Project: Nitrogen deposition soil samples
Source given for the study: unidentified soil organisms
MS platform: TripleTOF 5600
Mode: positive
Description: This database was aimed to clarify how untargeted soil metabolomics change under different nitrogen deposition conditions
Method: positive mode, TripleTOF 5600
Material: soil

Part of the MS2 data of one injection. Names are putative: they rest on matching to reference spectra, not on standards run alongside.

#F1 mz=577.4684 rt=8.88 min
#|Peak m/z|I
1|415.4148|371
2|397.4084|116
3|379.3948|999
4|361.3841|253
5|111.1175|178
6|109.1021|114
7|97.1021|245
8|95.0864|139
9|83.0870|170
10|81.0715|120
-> Level 3: C32H64O8 | [M+H]+ | O(CCC(O)CCCCCCCCCCCCCCCCCCCCCC(C)O)C1OC(CO)C(O)C(O)C1O or isomer The spectrum does not place double bonds or branches.
Peaks: 415.4148 C26H55O3+ (C6H10O5 lost); 397.4084 C26H53O2+ (C6H12O6 lost); 379.3948 C26H51O+ (C6H14O7 lost); 111.1175 C8H15+; 109.1021 C8H13+; 97.1021 C7H13+; 95.0864 C7H11+

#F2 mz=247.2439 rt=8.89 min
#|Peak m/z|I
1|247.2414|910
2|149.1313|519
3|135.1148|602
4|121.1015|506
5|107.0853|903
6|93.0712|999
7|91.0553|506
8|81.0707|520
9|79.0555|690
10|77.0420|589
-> Ion formula C18H31+; adduct and structure open.
Peaks: 247.2414 precursor; 149.1313 C11H17+ (C7H14 lost); 121.1015 C9H13+ (C9H18 lost); 107.0853 C8H11+ (C10H20 lost); 93.0712 C7H9+ (C11H22 lost); 91.0553 C7H7+ (C11H24 lost); 81.0707 C6H9+ (C12H22 lost); 79.0555 C6H7+ (C12H24 lost)

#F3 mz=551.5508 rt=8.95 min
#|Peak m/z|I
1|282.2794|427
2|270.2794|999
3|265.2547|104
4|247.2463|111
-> Ion formula C35H71N2O2+; adduct and structure open.
Peaks: 282.2794 C18H36NO+; 270.2794 C17H36NO+; 265.2547 C18H33O+

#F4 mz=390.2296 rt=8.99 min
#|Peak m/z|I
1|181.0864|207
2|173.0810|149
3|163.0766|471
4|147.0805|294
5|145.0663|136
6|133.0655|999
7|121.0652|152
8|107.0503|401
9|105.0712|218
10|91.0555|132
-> Ion formula C22H32NO5+; adduct and structure open.
Peaks: 181.0864 C10H13O3+; 173.0810 C8H13O4+; 163.0766 C10H11O2+; 147.0805 C10H11O+; 145.0663 C10H9O+; 133.0655 C9H9O+; 121.0652 C8H9O+; 107.0503 C7H7O+; 105.0712 C8H9+; 91.0555 C7H7+

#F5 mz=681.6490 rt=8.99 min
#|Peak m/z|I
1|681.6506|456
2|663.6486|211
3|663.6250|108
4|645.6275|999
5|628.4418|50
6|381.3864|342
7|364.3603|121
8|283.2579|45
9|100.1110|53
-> C42H85N2O4+; most likely C42H84N2O4 as [M+H]+. No structure assigned.
Peaks: 681.6506 precursor; 645.6275 C42H81N2O2+ (2 H2O lost); 381.3864 C24H49N2O+; 364.3603 C24H46NO+; 100.1110 C6H14N+
Candidates for C42H84N2O4 [M+H]+, with the chance of each: CCCCCCC(O)CCCCCCCCCCC(=O)NCCCCCCNC(=O)CCCCCCCCCCC(O)CCCCCC 46%; CCCCCCCCC(O)CCCCCCCCC(=O)NCCCCCCNC(=O)CCCCCCCCC(O)CCCCCCCC 5%; other 49%

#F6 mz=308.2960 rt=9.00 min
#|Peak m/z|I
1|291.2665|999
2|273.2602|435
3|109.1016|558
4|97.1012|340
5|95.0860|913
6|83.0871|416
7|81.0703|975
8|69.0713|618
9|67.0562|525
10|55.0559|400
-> Ion formula C20H38NO+; adduct and structure open.
Peaks: 291.2665 C20H35O+ (NH3 lost); 273.2602 C20H33+ (H2O + NH3 lost); 109.1016 C8H13+ (C12H25NO lost); 97.1012 C7H13+; 95.0860 C7H11+; 83.0871 C6H11+; 81.0703 C6H9+; 69.0713 C5H9+; 55.0559 C4H7+

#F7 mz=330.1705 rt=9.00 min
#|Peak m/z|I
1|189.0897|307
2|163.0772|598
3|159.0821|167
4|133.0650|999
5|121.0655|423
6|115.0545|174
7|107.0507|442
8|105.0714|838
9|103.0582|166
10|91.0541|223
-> C19H20O4, [M+NH4]+: 2,2`-{Methylenebis[(4,1-phenylene)oxymethylene]}bis(oxirane) or an isomer (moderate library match). c1cc(OCC2CO2)ccc1Cc1ccc(OCC2CO2)cc1.
Peaks: 189.0897 C12H13O2+ (C7H11NO2 lost); 163.0772 C10H11O2+ (C9H13NO2 lost); 159.0821 C11H11O+ (C8H13NO3 lost); 133.0650 C9H9O+ (C10H15NO3 lost); 121.0655 C8H9O+; 115.0545 C9H7+; 107.0507 C7H7O+; 91.0541 C7H7+

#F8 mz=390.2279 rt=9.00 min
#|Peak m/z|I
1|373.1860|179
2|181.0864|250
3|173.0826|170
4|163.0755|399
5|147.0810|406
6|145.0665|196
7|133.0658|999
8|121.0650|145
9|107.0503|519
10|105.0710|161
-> Ion formula C22H32NO5+; adduct and structure open.
Peaks: 181.0864 C10H13O3+; 173.0826 C8H13O4+; 163.0755 C10H11O2+; 147.0810 C10H11O+; 145.0665 C10H9O+; 133.0658 C9H9O+; 121.0650 C8H9O+; 107.0503 C7H7O+; 105.0710 C8H9+

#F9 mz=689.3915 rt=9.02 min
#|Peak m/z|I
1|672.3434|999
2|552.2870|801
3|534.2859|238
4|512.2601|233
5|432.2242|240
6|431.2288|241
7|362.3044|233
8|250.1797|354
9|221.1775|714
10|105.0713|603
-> Unassigned.

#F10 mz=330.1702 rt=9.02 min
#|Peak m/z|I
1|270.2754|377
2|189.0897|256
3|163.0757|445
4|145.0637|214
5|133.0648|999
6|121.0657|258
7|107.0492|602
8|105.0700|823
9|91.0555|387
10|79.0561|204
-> Tentative: 2,2`-{Methylenebis[(4,1-phenylene)oxymethylene]}bis(oxirane) (C19H20O4, [M+NH4]+), c1cc(OCC2CO2)ccc1Cc1ccc(OCC2CO2)cc1, or a close isomer.
Peaks: 189.0897 C12H13O2+ (C7H11NO2 lost); 163.0757 C10H11O2+ (C9H13NO2 lost); 145.0637 C10H9O+ (C9H15NO3 lost); 133.0648 C9H9O+ (C10H15NO3 lost); 121.0657 C8H9O+; 107.0492 C7H7O+; 91.0555 C7H7+

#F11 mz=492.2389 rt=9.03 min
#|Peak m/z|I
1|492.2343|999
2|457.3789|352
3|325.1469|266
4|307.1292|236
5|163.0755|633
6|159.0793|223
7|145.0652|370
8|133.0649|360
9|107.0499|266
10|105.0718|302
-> Ion formula C29H34NO6+; adduct and structure open.
Peaks: 492.2343 precursor; 163.0755 C10H11O2+; 159.0793 C11H11O+; 145.0652 C10H9O+; 133.0649 C9H9O+; 107.0499 C7H7O+

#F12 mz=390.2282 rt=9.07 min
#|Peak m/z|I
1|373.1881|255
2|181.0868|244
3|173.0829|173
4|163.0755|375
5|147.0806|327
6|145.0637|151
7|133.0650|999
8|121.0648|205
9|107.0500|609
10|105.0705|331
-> Ion formula C22H32NO5+; adduct and structure open.
Peaks: 181.0868 C10H13O3+; 163.0755 C10H11O2+; 147.0806 C10H11O+; 145.0637 C10H9O+; 133.0650 C9H9O+; 121.0648 C8H9O+; 107.0500 C7H7O+; 105.0705 C8H9+

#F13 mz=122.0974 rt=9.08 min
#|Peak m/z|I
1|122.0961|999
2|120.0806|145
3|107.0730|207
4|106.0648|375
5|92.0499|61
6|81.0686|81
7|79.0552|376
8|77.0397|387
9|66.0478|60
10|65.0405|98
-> C8H12N+; most likely C8H11N as [M+H]+. No structure assigned. Likely class: Pyridines and derivatives.
Peaks: 122.0961 precursor; 106.0648 C7H8N+ (CH4 lost); 92.0499 C6H6N+ (C2H6 lost); 81.0686 C6H9+ (C2H3N lost); 79.0552 C6H7+ (C2H5N lost); 77.0397 C6H5+ (C2H7N lost)
Candidates for C8H11N [M+H]+, with the chance of each: 2,4,6-Trimethylpyridine, Cc1cc(C)nc(C)c1 28%; 2,3,6-trimethylpyridine, Cc1ccc(C)c(C)n1 6%; 2,3,5-Trimethylpyridine, Cc1cnc(C)c(C)c1 4%; other 62%

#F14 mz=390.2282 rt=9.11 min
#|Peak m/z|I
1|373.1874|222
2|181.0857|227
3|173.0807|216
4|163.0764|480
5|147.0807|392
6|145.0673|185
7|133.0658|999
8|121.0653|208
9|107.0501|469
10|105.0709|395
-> Ion formula C22H32NO5+; adduct and structure open.
Peaks: 181.0857 C10H13O3+; 173.0807 C8H13O4+; 163.0764 C10H11O2+; 147.0807 C10H11O+; 133.0658 C9H9O+; 121.0653 C8H9O+; 107.0501 C7H7O+; 105.0709 C8H9+

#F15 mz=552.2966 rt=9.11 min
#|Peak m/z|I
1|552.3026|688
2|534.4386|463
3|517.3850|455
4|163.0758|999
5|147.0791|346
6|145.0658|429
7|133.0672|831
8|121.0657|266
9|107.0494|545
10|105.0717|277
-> Unknown.

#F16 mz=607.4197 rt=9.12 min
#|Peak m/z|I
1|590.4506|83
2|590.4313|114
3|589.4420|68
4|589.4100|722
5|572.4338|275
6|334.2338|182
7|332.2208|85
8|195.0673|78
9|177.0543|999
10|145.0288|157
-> C35H59O8+; most likely C35H58O8 as [M+H]+. No structure assigned.
Peaks: 589.4100 C35H57O7+ (H2O lost); 195.0673 C10H11O4+; 177.0543 C10H9O3+; 145.0288 C9H5O2+
Candidates for C35H58O8 [M+H]+, with the chance of each: COc1cc(C=CC(=O)OCC(O)COC(=O)CCCCCCCCCCCCCCCCCCCCCO)ccc1O (in silico) 13%; COc1cc(C=CC(=O)OCCCCCCCCCCCCCCCCCCCCCC(=O)OCC(O)CO)ccc1O (in silico) 9%; other 78%

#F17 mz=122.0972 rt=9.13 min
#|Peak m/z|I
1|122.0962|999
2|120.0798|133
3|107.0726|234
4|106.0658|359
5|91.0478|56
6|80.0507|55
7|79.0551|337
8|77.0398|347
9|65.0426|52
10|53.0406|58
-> C8H12N+; most likely C8H11N as [M+H]+. No structure assigned. Likely class: Pyridines and derivatives.
Peaks: 122.0962 precursor; 106.0658 C7H8N+ (CH4 lost); 80.0507 C5H6N+ (C3H6 lost); 79.0551 C6H7+ (C2H5N lost); 77.0398 C6H5+ (C2H7N lost)
Candidates for C8H11N [M+H]+, with the chance of each: 2,4,6-Trimethylpyridine, Cc1cc(C)nc(C)c1 28%; 2,3,6-trimethylpyridine, Cc1ccc(C)c(C)n1 6%; 2,3,5-Trimethylpyridine, Cc1cnc(C)c(C)c1 4%; other 62%

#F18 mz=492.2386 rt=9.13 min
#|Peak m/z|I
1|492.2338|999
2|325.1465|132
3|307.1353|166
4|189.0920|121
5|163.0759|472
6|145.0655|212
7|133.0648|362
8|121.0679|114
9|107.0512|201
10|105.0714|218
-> Ion formula C29H34NO6+; adduct and structure open.
Peaks: 492.2338 precursor; 307.1353 C20H19O3+ (C9H15NO3 lost); 189.0920 C12H13O2+; 163.0759 C10H11O2+; 145.0655 C10H9O+; 133.0648 C9H9O+; 105.0714 C8H9+

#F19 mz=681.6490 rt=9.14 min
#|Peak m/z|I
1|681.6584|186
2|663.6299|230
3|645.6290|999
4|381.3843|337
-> C42H85N2O4+; most likely C42H84N2O4 as [M+H]+. No structure assigned.
Peaks: 681.6584 precursor; 645.6290 C42H81N2O2+ (2 H2O lost); 381.3843 C24H49N2O+
Candidates for C42H84N2O4 [M+H]+, with the chance of each: CCCCCCC(O)CCCCCCCCCCC(=O)NCCCCCCNC(=O)CCCCCCCCCCC(O)CCCCCC 46%; CCCCCCCCC(O)CCCCCCCCC(=O)NCCCCCCNC(=O)CCCCCCCCC(O)CCCCCCCC 5%; other 49%

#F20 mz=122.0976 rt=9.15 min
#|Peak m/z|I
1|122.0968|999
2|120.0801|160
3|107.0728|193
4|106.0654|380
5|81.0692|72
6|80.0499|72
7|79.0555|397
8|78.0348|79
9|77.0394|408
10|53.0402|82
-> C8H12N+; most likely C8H11N as [M+H]+. No structure assigned.
Peaks: 122.0968 precursor; 106.0654 C7H8N+ (CH4 lost); 81.0692 C6H9+ (C2H3N lost); 80.0499 C5H6N+ (C3H6 lost); 79.0555 C6H7+ (C2H5N lost); 78.0348 C5H4N+ (C3H8 lost); 77.0394 C6H5+ (C2H7N lost); 53.0402 C4H5+ (C4H7N lost)
Candidates for C8H11N [M+H]+, with the chance of each: 2,4,6-Trimethylpyridine, Cc1cc(C)nc(C)c1 28%; 2,3,6-trimethylpyridine, Cc1ccc(C)c(C)n1 6%; 2,3,5-Trimethylpyridine, Cc1cnc(C)c(C)c1 4%; other 62%

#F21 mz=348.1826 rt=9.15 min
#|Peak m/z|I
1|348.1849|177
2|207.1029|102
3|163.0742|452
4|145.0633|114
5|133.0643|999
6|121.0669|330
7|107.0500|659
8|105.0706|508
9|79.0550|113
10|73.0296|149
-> C19H26NO5+; most likely C19H22O5 as [M+NH4]+. No structure assigned.
Peaks: 348.1849 precursor; 207.1029 C12H15O3+ (C7H11NO2 lost); 163.0742 C10H11O2+ (C9H15NO3 lost); 133.0643 C9H9O+; 107.0500 C7H7O+; 105.0706 C8H9+; 79.0550 C6H7+; 73.0296 C3H5O2+
Candidates for C19H22O5 [M+NH4]+, with the chance of each: OCC(O)COc1ccc(Cc2ccc(OCC3CO3)cc2)cc1 18%; OCC(O)COc1ccccc1Cc1ccccc1OCC1CO1 6%; OCC(O)COc1ccccc1Cc1ccc(OCC2CO2)cc1 5%; other 71%

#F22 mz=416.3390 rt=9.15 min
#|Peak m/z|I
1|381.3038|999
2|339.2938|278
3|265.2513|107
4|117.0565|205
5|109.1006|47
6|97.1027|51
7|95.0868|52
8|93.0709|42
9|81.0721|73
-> Ion formula C23H46NO5+; adduct and structure open.
Peaks: 381.3038 C23H41O4+ (H2O + NH3 lost); 265.2513 C18H33O+ (C5H13NO4 lost); 109.1006 C8H13+; 97.1027 C7H13+; 95.0868 C7H11+; 93.0709 C7H9+

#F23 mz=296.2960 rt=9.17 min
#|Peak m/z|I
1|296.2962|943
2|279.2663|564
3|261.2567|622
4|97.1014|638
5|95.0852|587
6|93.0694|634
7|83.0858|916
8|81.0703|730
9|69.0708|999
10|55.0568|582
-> Ion formula C19H38NO+; adduct and structure open.
Peaks: 296.2962 precursor; 279.2663 C19H35O+ (NH3 lost); 261.2567 C19H33+ (H2O + NH3 lost); 97.1014 C7H13+ (C12H25NO lost); 95.0852 C7H11+; 93.0694 C7H9+; 83.0858 C6H11+; 81.0703 C6H9+; 69.0708 C5H9+

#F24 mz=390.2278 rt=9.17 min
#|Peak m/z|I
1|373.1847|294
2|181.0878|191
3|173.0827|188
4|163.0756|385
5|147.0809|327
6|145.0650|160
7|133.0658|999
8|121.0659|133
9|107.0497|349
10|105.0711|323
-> Ion formula C22H32NO5+; adduct and structure open.
Peaks: 181.0878 C10H13O3+; 173.0827 C8H13O4+; 163.0756 C10H11O2+; 147.0809 C10H11O+; 145.0650 C10H9O+; 133.0658 C9H9O+; 121.0659 C8H9O+; 107.0497 C7H7O+; 105.0711 C8H9+

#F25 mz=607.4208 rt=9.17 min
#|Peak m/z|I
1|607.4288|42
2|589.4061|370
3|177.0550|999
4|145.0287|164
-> C35H59O8+; most likely C35H58O8 as [M+H]+. No structure assigned.
Peaks: 607.4288 precursor; 589.4061 C35H57O7+ (H2O lost); 177.0550 C10H9O3+; 145.0287 C9H5O2+
Candidates for C35H58O8 [M+H]+, with the chance of each: COc1cc(C=CC(=O)OCC(O)COC(=O)CCCCCCCCCCCCCCCCCCCCCO)ccc1O (in silico) 13%; COc1cc(C=CC(=O)OCCCCCCCCCCCCCCCCCCCCCC(=O)OCC(O)CO)ccc1O (in silico) 9%; other 78%

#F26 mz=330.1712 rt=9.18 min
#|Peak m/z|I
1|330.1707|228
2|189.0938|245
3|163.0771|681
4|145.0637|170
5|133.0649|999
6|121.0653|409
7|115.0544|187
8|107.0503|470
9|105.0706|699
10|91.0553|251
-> Tentative: 2,2`-{Methylenebis[(4,1-phenylene)oxymethylene]}bis(oxirane) (C19H20O4, [M+NH4]+), c1cc(OCC2CO2)ccc1Cc1ccc(OCC2CO2)cc1, or a close isomer.
Peaks: 330.1707 precursor; 163.0771 C10H11O2+ (C9H13NO2 lost); 145.0637 C10H9O+ (C9H15NO3 lost); 133.0649 C9H9O+ (C10H15NO3 lost); 121.0653 C8H9O+; 115.0544 C9H7+; 107.0503 C7H7O+; 91.0553 C7H7+

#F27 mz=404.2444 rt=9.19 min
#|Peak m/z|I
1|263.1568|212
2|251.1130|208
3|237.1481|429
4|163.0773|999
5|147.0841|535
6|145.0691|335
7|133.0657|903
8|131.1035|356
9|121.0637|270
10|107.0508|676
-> Ion formula C23H34NO5+; adduct and structure open.
Peaks: 237.1481 C14H21O3+ (C9H13NO2 lost); 163.0773 C10H11O2+; 133.0657 C9H9O+; 121.0637 C8H9O+; 107.0508 C7H7O+

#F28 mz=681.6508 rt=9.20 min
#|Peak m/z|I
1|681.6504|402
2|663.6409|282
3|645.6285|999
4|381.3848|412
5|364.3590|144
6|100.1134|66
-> Ion formula C42H85N2O4+; adduct and structure open.
Peaks: 681.6504 precursor; 663.6409 C42H83N2O3+ (H2O lost); 645.6285 C42H81N2O2+ (2 H2O lost); 381.3848 C24H49N2O+; 364.3590 C24H46NO+; 100.1134 C6H14N+

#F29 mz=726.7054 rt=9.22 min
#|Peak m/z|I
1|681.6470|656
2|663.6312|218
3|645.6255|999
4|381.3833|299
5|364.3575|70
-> Unknown.

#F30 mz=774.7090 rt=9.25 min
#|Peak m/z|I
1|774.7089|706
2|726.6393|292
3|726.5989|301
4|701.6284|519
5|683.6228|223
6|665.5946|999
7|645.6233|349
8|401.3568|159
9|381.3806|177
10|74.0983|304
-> No confident match or formula.

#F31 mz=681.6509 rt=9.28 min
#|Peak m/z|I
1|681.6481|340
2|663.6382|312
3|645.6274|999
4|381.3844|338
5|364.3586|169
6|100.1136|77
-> Ion formula C42H85N2O4+; adduct and structure open.
Peaks: 681.6481 precursor; 663.6382 C42H83N2O3+ (H2O lost); 645.6274 C42H81N2O2+ (2 H2O lost); 381.3844 C24H49N2O+; 364.3586 C24H46NO+; 100.1136 C6H14N+

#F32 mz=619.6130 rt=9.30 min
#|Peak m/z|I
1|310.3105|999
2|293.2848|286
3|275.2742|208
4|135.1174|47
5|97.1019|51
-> Ion formula C40H79N2O2+; adduct and structure open.
Peaks: 310.3105 C20H40NO+; 293.2848 C20H37O+; 275.2742 C20H35+; 135.1174 C10H15+; 97.1019 C7H13+

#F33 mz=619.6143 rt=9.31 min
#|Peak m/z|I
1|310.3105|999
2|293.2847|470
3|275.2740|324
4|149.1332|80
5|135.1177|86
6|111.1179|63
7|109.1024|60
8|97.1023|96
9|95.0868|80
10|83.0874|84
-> Ion formula C40H79N2O2+; adduct and structure open.
Peaks: 310.3105 C20H40NO+; 293.2847 C20H37O+; 275.2740 C20H35+; 149.1332 C11H17+; 135.1177 C10H15+; 111.1179 C8H15+; 109.1024 C8H13+; 97.1023 C7H13+; 95.0868 C7H11+

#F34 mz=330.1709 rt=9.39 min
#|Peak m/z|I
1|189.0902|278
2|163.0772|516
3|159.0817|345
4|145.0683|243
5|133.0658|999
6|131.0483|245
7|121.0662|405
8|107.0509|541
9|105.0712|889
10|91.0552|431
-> Tentative: 2,2`-{Methylenebis[(4,1-phenylene)oxymethylene]}bis(oxirane) (C19H20O4, [M+NH4]+), c1cc(OCC2CO2)ccc1Cc1ccc(OCC2CO2)cc1, or a close isomer.
Peaks: 189.0902 C12H13O2+ (C7H11NO2 lost); 163.0772 C10H11O2+ (C9H13NO2 lost); 159.0817 C11H11O+ (C8H13NO3 lost); 133.0658 C9H9O+ (C10H15NO3 lost); 121.0662 C8H9O+; 107.0509 C7H7O+; 91.0552 C7H7+

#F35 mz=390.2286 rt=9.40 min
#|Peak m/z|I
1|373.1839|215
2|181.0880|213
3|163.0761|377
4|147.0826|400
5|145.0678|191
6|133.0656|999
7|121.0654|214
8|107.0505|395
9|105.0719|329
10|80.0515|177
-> Ion formula C22H32NO5+; adduct and structure open.
Peaks: 181.0880 C10H13O3+; 163.0761 C10H11O2+; 133.0656 C9H9O+; 121.0654 C8H9O+; 107.0505 C7H7O+

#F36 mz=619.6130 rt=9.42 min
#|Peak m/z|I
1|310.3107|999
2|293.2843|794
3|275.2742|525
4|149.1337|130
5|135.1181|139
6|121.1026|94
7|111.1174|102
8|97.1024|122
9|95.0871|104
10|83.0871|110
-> Ion formula C40H79N2O2+; adduct and structure open.
Peaks: 310.3107 C20H40NO+; 293.2843 C20H37O+; 275.2742 C20H35+; 149.1337 C11H17+; 135.1181 C10H15+; 121.1026 C9H13+; 111.1174 C8H15+; 97.1024 C7H13+; 95.0871 C7H11+; 83.0871 C6H11+

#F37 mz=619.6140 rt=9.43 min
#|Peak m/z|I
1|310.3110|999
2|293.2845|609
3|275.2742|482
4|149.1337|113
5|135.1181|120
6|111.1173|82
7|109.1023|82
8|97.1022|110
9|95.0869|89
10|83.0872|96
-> Ion formula C40H79N2O2+; adduct and structure open.
Peaks: 310.3110 C20H40NO+; 293.2845 C20H37O+; 275.2742 C20H35+; 149.1337 C11H17+; 135.1181 C10H15+; 111.1173 C8H15+; 109.1023 C8H13+; 97.1022 C7H13+; 95.0869 C7H11+; 83.0872 C6H11+

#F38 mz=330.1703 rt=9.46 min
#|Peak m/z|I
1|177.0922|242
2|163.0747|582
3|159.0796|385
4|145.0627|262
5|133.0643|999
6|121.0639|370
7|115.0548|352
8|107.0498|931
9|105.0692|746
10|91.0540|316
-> Tentative: 2,2`-{Methylenebis[(4,1-phenylene)oxymethylene]}bis(oxirane) (C19H20O4, [M+NH4]+), c1cc(OCC2CO2)ccc1Cc1ccc(OCC2CO2)cc1, or a close isomer.
Peaks: 163.0747 C10H11O2+ (C9H13NO2 lost); 159.0796 C11H11O+ (C8H13NO3 lost); 133.0643 C9H9O+ (C10H15NO3 lost); 121.0639 C8H9O+; 115.0548 C9H7+; 107.0498 C7H7O+; 91.0540 C7H7+
